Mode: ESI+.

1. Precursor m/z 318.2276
81.070:3 85.065:9[C5H9O+] 93.070:11[C7H9+] 95.086:4[C7H11+] 99.044:15[C5H7O2+] 105.070:4[C8H9+] 107.085:4[C8H11+] 109.065:12[C7H9O+] 111.080:3 113.060:3 123.080:18 125.096:19[C8H13O+ loss of C8H19NO4] 133.101:16 135.080:11 141.091:7[C8H13O2+ loss of C8H19NO3] 147.117:4[C11H15+ loss of C5H17NO5] 149.096:4 151.112:24[C10H15O+ loss of C6H17NO4] 153.091:4[C9H13O2+ loss of C7H19NO3] 157.101:7[C12H13+ loss of C4H19NO5] 169.122:20[C10H17O2+ loss of C6H15NO3] 173.132:7[C13H17+ loss of C3H15NO5] 175.112:22 187.148:3 191.143:8[C13H19O+ loss of C3H13NO4] 193.122:6 197.132:5 207.138:3 215.143:13[C15H19O+ loss of CH13NO4] 233.154:38[C15H21O2+ loss of CH11NO3] 251.164:100[C15H23O3+ loss of CH9NO2]
Assignment: Likely formula C16H28O5 ([M+NH4]+, ion C16H32NO5+). (p = 0.91). Elutes at 387 s.

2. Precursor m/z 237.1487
81.070:29[C6H9+ loss of C8H12O3] 93.070:57[C7H9+ loss of C7H12O3] 95.049:36[C6H7O+ loss of C8H14O2] 95.086:28[C7H11+ loss of C7H10O3] 97.065:22[C6H9O+ loss of C8H12O2] 99.044:26[C5H7O2+ loss of C9H14O] 105.070:29[C8H9+ loss of C6H12O3] 107.086:37[C8H11+ loss of C6H10O3] 109.065:100[C7H9O+ loss of C7H12O2] 109.101:19[C8H13+ loss of C6H8O3] 119.086:42[C9H11+ loss of C5H10O3] 121.065:32[C8H9O+ loss of C6H12O2] 121.101:43 123.080:32 131.086:25[C10H11+ loss of C4H10O3] 133.101:63 135.081:24 135.117:19[C10H15+ loss of C4H6O3] 137.096:29[C9H13O+ loss of C5H8O2] 145.101:21 147.117:22[C11H15+ loss of C3H6O3] 149.054:42 149.096:23 149.133:21[C11H17+ loss of C3H4O3] 159.117:74[C12H15+ loss of C2H6O3] 161.096:53[C11H13O+ loss of C3H8O2] 173.133:32[C13H17+ loss of CH2O2 + H2O] 177.049:18 177.127:56[C12H17O+ loss of C2H4O2] 179.107:28[C11H15O2+ loss of C3H6O] 183.117:19[C14H15+ loss of 3 H2O] 191.143:18[C13H19O+ loss of CH2O2] 201.127:50[C14H17O+ loss of 2 H2O] 219.104:23 219.138:95[C14H19O2+ loss of H2O] 237.148:65[C14H21O3+ precursor]
Assignment: Ion formula C14H21O3+; adduct and structure open. (p = 1.00). Elutes at 388 s.

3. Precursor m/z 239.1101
85.065:4[C5H9O+ loss of C8H10OS] 93.070:4[C7H9+ loss of C6H10O2S] 95.049:32[C6H7O+ loss of C7H12OS] 97.065:4[C6H9O+ loss of C7H10OS] 99.044:23[C5H7O2+ loss of C8H12S] 105.070:4[C8H9+ loss of C5H10O2S] 107.086:5[C8H11+ loss of C5H8O2S] 109.065:5[C7H9O+ loss of C6H10OS] 111.080:42[C7H11O+ loss of C6H8OS] 119.086:5[C9H11+ loss of C4H8O2S] 121.101:5 123.080:5 125.096:6[C8H13O+ loss of C5H6OS] 133.101:5 137.096:4 145.101:5 149.096:4 157.101:23[C12H13+ loss of CH6O2S] 161.096:5[C11H13O+ loss of C2H6OS] 161.133:5[C12H17+ loss of CH2O2S] 162.050:8 163.058:10[C10H11S+ loss of C3H8O2] 163.112:5[C11H15O+ loss of C2H4OS] 165.037:14[C9H9OS+ loss of C4H10O] 171.117:5[C13H15+ loss of H4O2S] 172.125:100[C13H16+•] 175.112:5[C12H15O+ loss of CH4OS] 177.073:42[C11H13S+ loss of C2H6O2] 179.107:6[C11H15O2+ loss of C2H4S] 191.089:17[C12H15S+ loss of CH4O2] 203.089:8[C13H15S+ loss of 2 H2O] 203.107:5[C13H15O2+ loss of H4S] 203.143:5 221.099:68[C13H17OS+ loss of H2O] 221.153:15 239.110:13[C13H19O2S+ precursor]
Assignment: Ion formula C13H19O2S+; adduct and structure open. (p = 0.97). Elutes at 390 s.

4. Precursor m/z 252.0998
79.054:9[C6H7+ loss of C4H12ClNO4] 85.065:11[C5H9O+ loss of C5H10ClNO3] 93.070:43[C7H9+ loss of C3H10ClNO4] 94.073:14 97.065:6[C6H9O+ loss of C4H10ClNO3] 99.044:13[C5H7O2+ loss of C5H12ClNO2] 105.070:6[C8H9+ loss of C2H10ClNO4] 107.086:6[C8H11+ loss of C2H8ClNO4] 109.065:8[C7H9O+ loss of C3H10ClNO3] 110.068:6 111.080:19[C7H11O+ loss of C3H8ClNO3] 112.084:16 121.065:25[C8H9O+ loss of C2H10ClNO3] 123.080:13 124.084:14 133.101:13 134.105:25 136.084:9 139.075:15[C8H11O2+ loss of C2H8ClNO2] 147.057:76[C7H12ClO+ loss of C3H7NO3] 151.112:9[C10H15O+ loss of H4ClNO3] 152.115:16 157.042:9[C8H10ClO+ loss of C2H9NO3] 158.105:8 169.122:27[C10H17O2+ loss of H2ClNO2] 170.126:51 174.136:9 175.052:100[C8H12ClO2+ loss of C2H7NO2] 176.115:16 192.147:7 198.136:6 216.147:14 217.122:7 234.157:29 235.073:35[C10H16ClO4+ loss of NH3] 235.133:6
Assignment: Likely formula C10H15ClO4 ([M+NH4]+, ion C10H19ClNO4+). (p = 0.95). Elutes at 393 s.

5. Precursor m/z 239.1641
85.065:8[C5H9O+ loss of C9H14O2] 93.070:7[C7H9+ loss of C7H14O3] 95.049:8[C6H7O+ loss of C8H16O2] 95.086:7[C7H11+ loss of C7H12O3] 97.065:8[C6H9O+ loss of C8H14O2] 99.044:34[C5H7O2+ loss of C9H16O] 105.070:5[C8H9+ loss of C6H14O3] 107.086:6[C8H11+ loss of C6H12O3] 109.065:6[C7H9O+ loss of C7H14O2] 111.080:54[C7H11O+ loss of C7H12O2] 119.086:6[C9H11+ loss of C5H12O3] 121.065:7[C8H9O+ loss of C6H14O2] 121.101:8 123.080:8 125.096:6[C8H13O+ loss of C6H10O2] 133.101:6 135.080:5 137.096:22[C9H13O+ loss of C5H10O2] 141.091:5[C8H13O2+ loss of C6H10O] 145.101:5 157.101:9[C12H13+ loss of C2H10O3] 161.096:5[C11H13O+ loss of C3H10O2] 161.132:6[C12H17+ loss of C2H6O3] 163.112:10[C11H15O+ loss of C3H8O2] 165.037:7 172.125:32[C13H16+•] 175.112:4[C12H15O+ loss of C2H8O2] 177.073:16 179.053:24 179.107:7[C11H15O2+ loss of C3H8O] 179.143:5[C12H19O+ loss of C2H4O2] 203.143:11[C14H19O+ loss of 2 H2O] 221.099:24 221.118:5 221.154:100[C14H21O2+ loss of H2O] 239.164:15[C14H23O3+ precursor]
Assignment: Ion formula C14H23O3+; adduct and structure open. (p = 1.00). Elutes at 394 s.

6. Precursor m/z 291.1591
85.065:16[C5H9O+] 93.070:20[C7H9+ loss of C10H14O4] 95.086:22[C7H11+ loss of C10H12O4] 99.044:34[C5H7O2+ loss of C12H16O2] 105.070:15[C8H9+ loss of C9H14O4] 107.085:17[C8H11+ loss of C9H12O4] 109.065:76[C7H9O+ loss of C10H14O3] 111.044:12[C6H7O2+ loss of C11H16O2] 111.080:16[C7H11O+ loss of C10H12O3] 119.085:17[C9H11+ loss of C8H12O4] 121.065:13[C8H9O+ loss of C9H14O3] 121.101:16 123.080:35 131.086:15[C10H11+ loss of C7H12O4] 133.101:19 135.080:32 145.101:20 149.096:20 151.075:100[C9H11O2+ loss of C8H12O2] 153.091:17[C9H13O2+ loss of C8H10O2] 163.075:29[C10H11O2+ loss of C7H12O2] 171.117:14[C13H15+ loss of C4H8O4] 173.096:30[C12H13O+ loss of C5H10O3] 173.133:14[C13H17+ loss of C4H6O4] 181.086:41[C10H13O3+ loss of C7H10O] 187.112:12[C13H15O+ loss of C4H8O3] 189.127:15[C13H17O+ loss of C4H6O3] 191.107:16[C12H15O2+ loss of C5H8O2] 209.117:16[C12H17O3+ loss of C5H6O] 213.127:29[C15H17O+ loss of C2H6O3] 215.107:24[C14H15O2+ loss of C3H8O2] 231.138:28[C15H19O2+ loss of C2H4O2] 233.117:14[C14H17O3+ loss of C3H6O] 255.138:17[C17H19O2+ loss of 2 H2O] 273.149:31[C17H21O3+ loss of H2O] 291.158:77[C17H23O4+ precursor]
Assignment: Ion formula C17H23O4+; adduct and structure open. (p = 1.00). Elutes at 398 s.

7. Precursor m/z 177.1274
81.070:5[C6H9+ loss of C6H8O] 85.065:15[C5H9O+ loss of C7H8] 91.054:8[C7H7+ loss of C5H10O] 93.070:11[C7H9+ loss of C5H8O] 95.049:4[C6H7O+ loss of C6H10] 95.086:11[C7H11+ loss of C5H6O] 105.070:14[C8H9+ loss of C4H8O] 107.086:9[C8H11+ loss of C4H6O] 109.065:16[C7H9O+ loss of C5H8] 117.070:9[C9H9+ loss of C3H8O] 119.086:55[C9H11+ loss of C3H6O] 121.065:9[C8H9O+ loss of C4H8] 121.101:4 131.086:25[C10H11+ loss of C2H6O] 133.101:9 135.081:4 135.117:11[C10H15+ loss of C2H2O] 144.093:10[C11H12+•] 149.096:4 149.133:7[C11H17+ loss of CO] 157.101:4 159.081:10 159.117:100[C12H15+ loss of H2O] 177.127:31[C12H17O+ precursor]
Assignment: Ion formula C12H17O+; adduct and structure open. (p = 1.00). Elutes at 399 s.

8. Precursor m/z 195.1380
81.070:7[C6H9+ loss of C6H10O2] 85.065:4[C5H9O+ loss of C7H10O] 91.054:3 93.070:16[C7H9+ loss of C5H10O2] 95.049:6[C6H7O+ loss of C6H12O] 95.086:13[C7H11+ loss of C5H8O2] 99.044:9[C5H7O2+ loss of C7H12] 105.070:4 107.086:12[C8H11+ loss of C4H8O2] 109.065:18[C7H9O+ loss of C5H10O] 111.080:11[C7H11O+ loss of C5H8O] 119.086:29[C9H11+ loss of C3H8O2] 121.065:13[C8H9O+ loss of C4H10O] 121.101:5 131.086:6[C10H11+ loss of C2H8O2] 133.101:6 135.081:5 135.117:14[C10H15+ loss of C2H4O2] 137.096:11[C9H13O+ loss of C3H6O] 149.096:4 149.133:30[C11H17+ loss of CH2O2] 159.117:36[C12H15+ loss of 2 H2O] 177.092:3 177.127:100[C12H17O+ loss of H2O] 195.138:11[C12H19O2+ precursor]
Assignment: Ion formula C12H19O2+; adduct and structure open. (p = 1.00). Elutes at 401 s.

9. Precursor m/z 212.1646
79.054:8[C6H7+ loss of C6H15NO2] 81.070:31[C6H9+ loss of C6H13NO2] 83.086:34[C6H11+ loss of C6H11NO2] 85.065:4[C5H9O+ loss of C7H13NO] 86.060:5[C4H8NO+ loss of C8H14O] 91.054:4 93.070:33[C7H9+ loss of C5H13NO2] 95.086:15[C7H11+ loss of C5H11NO2] 96.081:5[C6H10N+ loss of C6H12O2] 97.065:14[C6H9O+ loss of C6H13NO] 97.101:5[C7H13+ loss of C5H9NO2] 99.044:5[C5H7O2+ loss of C7H15N] 100.076:9[C5H10NO+ loss of C7H12O] 107.086:27[C8H11+ loss of C4H11NO2] 109.065:7[C7H9O+ loss of C5H13NO] 109.101:10[C8H13+ loss of C4H9NO2] 110.097:5[C7H12N+ loss of C5H10O2] 111.080:16[C7H11O+ loss of C5H11NO] 114.091:8[C6H12NO+ loss of C6H10O] 114.128:4[C7H16N+ loss of C5H6O2] 119.086:4[C9H11+ loss of C3H11NO2] 121.065:5 121.101:18 123.117:4[C9H15+ loss of C3H7NO2] 131.085:4 133.101:5 135.117:7[C10H15+ loss of C2H7NO2] 149.133:81[C11H17+ loss of CH5NO2] 159.117:21[C12H15+ loss of 2 H2O + NH3] 166.159:94[C11H20N+ loss of CH2O2] 167.143:22[C11H19O+ loss of CH3NO] 177.127:100[C12H17O+ loss of H2O + NH3] 184.170:12[C11H22NO+ loss of CO] 194.154:20[C12H20NO+ loss of H2O] 195.138:40[C12H19O2+ loss of NH3] 212.164:92[C12H22NO2+ precursor]
Assignment: Ion formula C12H22NO2+; adduct and structure open. (p = 0.99). Elutes at 401 s.

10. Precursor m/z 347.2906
98.096:13[C6H12N+] 114.091:5[C6H12NO+] 116.107:4 156.138:31[C9H18NO+ loss of C9H21NO3] 174.149:100[C9H20NO2+ loss of C9H19NO2] 214.180:53[C12H24NO2+ loss of C6H15NO2] 252.168:3 347.291:20[C18H39N2O4+ precursor]
Assignment: Ion formula C18H39N2O4+; adduct and structure open. (p = 0.92). Elutes at 402 s.

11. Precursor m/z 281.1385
85.029:17[C4H5O2+ loss of C11H16O3] 85.065:9[C5H9O+ loss of C10H12O4] 93.070:14[C7H9+ loss of C8H12O5] 95.049:49[C6H7O+ loss of C9H14O4] 95.086:19[C7H11+ loss of C8H10O5] 97.065:9[C6H9O+ loss of C9H12O4] 99.044:37[C5H7O2+ loss of C10H14O3] 101.060:19[C5H9O2+ loss of C10H12O3] 107.086:15[C8H11+ loss of C7H10O5] 109.065:34[C7H9O+ loss of C8H12O4] 111.080:13[C7H11O+ loss of C8H10O4] 119.086:12[C9H11+ loss of C6H10O5] 121.065:9[C8H9O+ loss of C7H12O4] 121.101:10 123.080:23 125.060:10[C7H9O2+ loss of C8H12O3] 127.075:10[C7H11O2+ loss of C8H10O3] 133.101:12 135.080:16 135.117:9[C10H15+ loss of C5H6O5] 137.060:24[C8H9O2+ loss of C7H12O3] 145.101:13 147.081:9[C10H11O+ loss of C5H10O4] 153.091:15[C9H13O2+ loss of C6H8O3] 161.096:13[C11H13O+ loss of C4H8O4] 163.075:18[C10H11O2+ loss of C5H10O3] 165.091:31[C10H13O2+ loss of C5H8O3] 175.112:9[C12H15O+ loss of C3H6O4] 179.107:16[C11H15O2+ loss of C4H6O3] 183.102:17[C10H15O3+ loss of C5H6O2] 203.107:31[C13H15O2+ loss of C2H6O3] 221.117:100[C13H17O3+ loss of C2H4O2] 245.117:16[C15H17O3+ loss of 2 H2O] 245.154:11 263.128:22[C15H19O4+ loss of H2O] 263.164:13
Assignment: Ion formula C15H21O5+; adduct and structure open. (p = 1.00). Elutes at 402 s.

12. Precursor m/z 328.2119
93.070:11[C7H9+] 95.049:13[C6H7O+] 95.086:25[C7H11+] 97.065:15[C6H9O+] 99.044:29[C5H7O2+] 107.086:10[C8H11+] 109.065:20[C7H9O+] 109.101:15[C8H13+] 111.080:17[C7H11O+] 119.086:12[C9H11+] 123.080:13 127.075:12[C7H11O2+] 133.101:12 135.080:14 139.075:26[C8H11O2+ loss of C9H19NO3] 140.107:100[C8H14NO+ loss of C9H16O4] 153.091:11[C9H13O2+ loss of C8H17NO3] 155.107:13[C9H15O2+ loss of C8H15NO3] 157.086:34[C8H13O3+ loss of C9H17NO2] 158.118:31[C8H16NO2+ loss of C9H14O3] 165.091:14[C10H13O2+ loss of C7H17NO3] 172.133:13[C9H18NO2+ loss of C8H12O3] 173.133:13[C13H17+ loss of C4H13NO5] 175.112:20[C12H15O+ loss of C5H15NO4] 183.102:19[C10H15O3+ loss of C7H15NO2] 193.122:16[C12H17O2+ loss of C5H13NO3] 197.133:13[C15H17+ loss of C2H13NO5] 215.143:21[C15H19O+ loss of C2H11NO4] 217.123:23[C14H17O2+ loss of C3H13NO3] 233.154:41[C15H21O2+ loss of C2H9NO3] 235.133:12[C14H19O3+ loss of C3H11NO2] 251.164:11[C15H23O3+ loss of C2H7NO2] 257.154:11[C17H21O2+ loss of H9NO3] 275.164:32[C17H23O3+ loss of 2 H2O + NH3] 293.174:30[C17H25O4+ loss of H2O + NH3] 311.185:27[C17H27O5+ loss of NH3]
Assignment: Ion formula C17H30NO5+; adduct and structure open. (p = 0.93). Elutes at 403 s.

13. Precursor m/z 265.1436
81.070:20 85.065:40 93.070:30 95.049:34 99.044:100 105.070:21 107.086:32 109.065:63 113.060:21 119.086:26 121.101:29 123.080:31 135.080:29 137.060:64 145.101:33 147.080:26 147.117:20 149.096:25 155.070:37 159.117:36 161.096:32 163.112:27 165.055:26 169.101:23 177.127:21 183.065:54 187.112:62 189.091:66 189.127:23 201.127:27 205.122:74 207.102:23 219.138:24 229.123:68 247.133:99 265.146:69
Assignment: No confident match or formula. Elutes at 404 s.

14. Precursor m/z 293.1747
81.070:16[C6H9+] 85.065:16[C5H9O+] 93.070:28[C7H9+] 95.049:24[C6H7O+ loss of C11H18O3] 95.086:30[C7H11+ loss of C10H14O4] 99.044:56[C5H7O2+ loss of C12H18O2] 105.070:21[C8H9+ loss of C9H16O4] 107.086:24[C8H11+ loss of C9H14O4] 109.065:100[C7H9O+ loss of C10H16O3] 111.080:24[C7H11O+ loss of C10H14O3] 119.086:23[C9H11+ loss of C8H14O4] 121.065:14[C8H9O+ loss of C9H16O3] 123.080:59 125.096:21[C8H13O+ loss of C9H12O3] 127.075:25[C7H11O2+ loss of C10H14O2] 133.101:28 135.080:60 145.101:15 147.081:20[C10H11O+ loss of C7H14O3] 147.117:17[C11H15+ loss of C6H10O4] 149.096:23 151.075:20[C9H11O2+ loss of C8H14O2] 153.091:18[C9H13O2+ loss of C8H12O2] 157.101:26[C12H13+ loss of C5H12O4] 159.081:20[C11H11O+ loss of C6H14O3] 165.091:29[C10H13O2+ loss of C7H12O2] 175.112:40[C12H15O+ loss of C5H10O3] 183.102:15[C10H15O3+ loss of C7H10O] 193.122:18[C12H17O2+ loss of C5H8O2] 197.133:14[C15H17+ loss of C2H8O4] 199.112:21[C14H15O+ loss of C3H10O3] 215.143:24[C15H19O+ loss of C2H6O3] 217.123:42[C14H17O2+ loss of C3H8O2] 257.154:25[C17H21O2+ loss of 2 H2O] 275.164:47[C17H23O3+ loss of H2O] 293.174:39[C17H25O4+ precursor]
Assignment: Ion formula C17H25O4+; adduct and structure open. (p = 1.00) May be an in-source fragment of scan 12. Elutes at 405 s.

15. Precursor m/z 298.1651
85.029:10[C4H5O2+] 95.049:35[C6H7O+] 95.086:5[C7H11+] 97.065:5[C6H9O+] 99.044:6[C5H7O2+ loss of C10H17NO3] 101.060:10[C5H9O2+ loss of C10H15NO3] 107.085:5[C8H11+ loss of C7H13NO5] 109.065:9[C7H9O+ loss of C8H15NO4] 111.080:5[C7H11O+ loss of C8H13NO4] 113.060:4[C6H9O2+ loss of C9H15NO3] 119.086:5[C9H11+ loss of C6H13NO5] 123.080:11 125.060:6[C7H9O2+ loss of C8H15NO3] 133.101:5 135.080:7 137.060:14[C8H9O2+ loss of C7H15NO3] 139.075:4[C8H11O2+ loss of C7H13NO3] 147.080:5[C10H11O+ loss of C5H13NO4] 153.091:5[C9H13O2+ loss of C6H11NO3] 161.096:7[C11H13O+ loss of C4H11NO4] 163.075:10[C10H11O2+ loss of C5H13NO3] 165.091:26[C10H13O2+ loss of C5H11NO3] 175.112:6[C12H15O+ loss of C3H9NO4] 179.107:12[C11H15O2+ loss of C4H9NO3] 183.102:29[C10H15O3+ loss of C5H9NO2] 185.096:4[C13H13O+ loss of C2H11NO4] 203.107:21[C13H15O2+ loss of C2H9NO3] 217.122:6[C14H17O2+ loss of CH7NO3] 221.117:100[C13H17O3+ loss of C2H7NO2] 227.107:4 235.133:4[C14H19O3+ loss of CH5NO2] 245.117:17[C15H17O3+ loss of 2 H2O + NH3] 245.154:6 263.128:36[C15H19O4+ loss of H2O + NH3] 263.164:9 281.139:32[C15H21O5+ loss of NH3]
Assignment: Likely formula C15H20O5 ([M+NH4]+, ion C15H24NO5+). (p = 0.99). Elutes at 405 s.

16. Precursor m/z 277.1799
81.070:19[C6H9+ loss of C11H16O3] 93.070:46[C7H9+ loss of C10H16O3] 95.049:19[C6H7O+ loss of C11H18O2] 95.086:45[C7H11+ loss of C10H14O3] 97.065:27[C6H9O+ loss of C11H16O2] 99.044:41[C5H7O2+ loss of C12H18O] 99.080:35[C6H11O+ loss of C11H14O2] 105.070:23[C8H9+ loss of C9H16O3] 107.086:100[C8H11+ loss of C9H14O3] 109.065:68[C7H9O+ loss of C10H16O2] 111.080:20[C7H11O+ loss of C10H14O2] 119.086:64[C9H11+ loss of C8H14O3] 123.080:45 125.096:22[C8H13O+ loss of C9H12O2] 131.086:35[C10H11+ loss of C7H14O3] 133.101:31 135.080:61 137.096:32[C9H13O+ loss of C8H12O2] 139.075:23[C8H11O2+ loss of C9H14O] 143.086:30[C11H11+ loss of C6H14O3] 149.096:79 157.101:40[C12H13+ loss of C5H12O3] 159.117:93[C12H15+ loss of C5H10O3] 161.096:28[C11H13O+ loss of C6H12O2] 171.117:23[C13H15+ loss of C4H10O3] 177.127:36[C12H17O+ loss of C5H8O2] 183.117:24[C14H15+ loss of C3H10O3] 199.112:23[C14H15O+ loss of C3H10O2] 199.148:35[C15H19+ loss of C2H6O3] 201.127:68[C14H17O+ loss of C3H8O2] 217.123:46[C14H17O2+ loss of C3H8O] 219.138:24[C14H19O2+ loss of C3H6O] 241.159:25[C17H21O+ loss of 2 H2O] 259.133:32 259.169:30[C17H23O2+ loss of H2O] 277.180:32[C17H25O3+ precursor]
Assignment: Ion formula C17H25O3+; adduct and structure open. (p = 1.00). Elutes at 406 s.

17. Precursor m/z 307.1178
217.050:100[C12H9O4+ loss of C4H10O2] 289.107:37[C16H17O5+ loss of H2O] 307.118:15[C16H19O6+ precursor]
Assignment: Likely formula C16H18O6 ([M+H]+, ion C16H19O6+). (p = 0.94). Elutes at 406 s.

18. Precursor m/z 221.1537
81.069:12[C6H9+ loss of C8H12O2] 83.048:11[C5H7O+ loss of C9H14O] 93.070:27[C7H9+ loss of C7H12O2] 95.049:14[C6H7O+ loss of C8H14O] 95.086:14[C7H11+ loss of C7H10O2] 99.044:11[C5H7O2+ loss of C9H14] 105.070:25[C8H9+ loss of C6H12O2] 107.086:26[C8H11+ loss of C6H10O2] 109.065:17[C7H9O+ loss of C7H12O] 119.086:25[C9H11+ loss of C5H10O2] 121.065:13[C8H9O+ loss of C6H12O] 121.101:20 123.080:16 125.060:14[C7H9O2+ loss of C7H12] 125.096:21[C8H13O+ loss of C6H8O] 133.101:37 135.080:17 135.117:20[C10H15+ loss of C4H6O2] 137.096:10[C9H13O+ loss of C5H8O] 143.086:11[C11H11+ loss of C3H10O2] 145.101:42 147.080:13[C10H11O+ loss of C4H10O] 147.117:12[C11H15+ loss of C3H6O2] 151.112:18[C10H15O+ loss of C4H6O] 157.101:16[C12H13+ loss of C2H8O2] 159.117:16[C12H15+ loss of C2H6O2] 161.096:36[C11H13O+ loss of C3H8O] 161.133:27[C12H17+ loss of C2H4O2] 163.076:11[C10H11O2+ loss of C4H10] 163.112:100[C11H15O+ loss of C3H6O] 175.112:27[C12H15O+ loss of C2H6O] 179.107:12[C11H15O2+ loss of C3H6] 185.133:14[C14H17+ loss of 2 H2O] 203.107:43 203.143:35[C14H19O+ loss of H2O] 221.154:72[C14H21O2+ precursor]
Assignment: Ion formula C14H21O2+; adduct and structure open. (p = 1.00). Elutes at 407 s.

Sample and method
Source given for the study: environmental samples
Instrument: Q Exactive
Study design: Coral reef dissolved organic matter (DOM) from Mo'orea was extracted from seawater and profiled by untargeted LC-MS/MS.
Setting: coral reef, Mo'orea
Material: seawater DOM (PPL extract)
Method: Q Exactive LC-MS/MS, PPL extract
Project: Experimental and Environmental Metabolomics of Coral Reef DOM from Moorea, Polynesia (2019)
